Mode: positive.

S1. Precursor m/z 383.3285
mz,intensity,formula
145.1026,26,C11H13+
159.1176,30,C12H15+
173.1326,24,C13H17+
199.1488,32,C15H19+
201.1639,27,C15H21+
213.1637,40,C16H21+
215.1781,29,C16H23+
227.1785,43,C17H23+
253.1957,28,C19H25+
254.2008,30,
255.2097,31,C19H27+
281.2255,49,C21H29+
365.3192,100,C27H41+ (loss of H2O)
366.3221,30,
Annotation: Composition C27H43O+; not identified further. tR 321 s.

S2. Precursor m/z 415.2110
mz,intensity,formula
107.0874,12,
109.1024,6,C8H13+
117.0708,7,C9H9+
119.0858,100,C9H11+
120.0898,8,
135.0795,13,C9H11O+
145.1045,9,
159.1247,9,
161.1246,8,
195.1221,8,C8H19O5+
197.1300,9,
211.1493,8,C16H19+
297.2281,6,
379.3027,7,
Annotation: Composition C24H31O6+; not identified further. tR 323 s.

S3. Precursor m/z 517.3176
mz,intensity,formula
145.1019,15,C11H13+
159.1204,16,C9H19S+
199.1512,17,C12H23S+
213.1653,30,
215.1811,15,
227.1792,16,C17H23+
255.2104,16,C19H27+
337.2537,14,
365.3177,61,
366.3173,18,
383.3310,39,C24H47OS+
462.2589,16,
463.2841,100,C27H43O4S+ (loss of 3 H2O)
464.2869,32,
Annotation: C27H49O7S+; most likely C27H48O7S as [M+H]+. No structure assigned. Class: Steroids and steroid derivatives. tR 323 s.
Structure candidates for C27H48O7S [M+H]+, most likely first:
  CC(CCCC(C)C1CCC2C3C(O)CC4CC(O)CCC4(C)C3CC(O)C12C)COS(=O)(=O)O (in silico) (7%)
  CC(C)C(CCC(C)C1CCC2C3C(O)CC4CC(O)CCC4(C)C3CC(O)C12C)OS(=O)(=O)O (in silico) (3%)
  not listed (90%)

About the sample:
Source given for the study: animalia
Mass spectrometer: maXis
Preparation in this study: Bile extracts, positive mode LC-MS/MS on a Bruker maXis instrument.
Method: positive mode LC-MS/MS, maXis
Material: bile
Title: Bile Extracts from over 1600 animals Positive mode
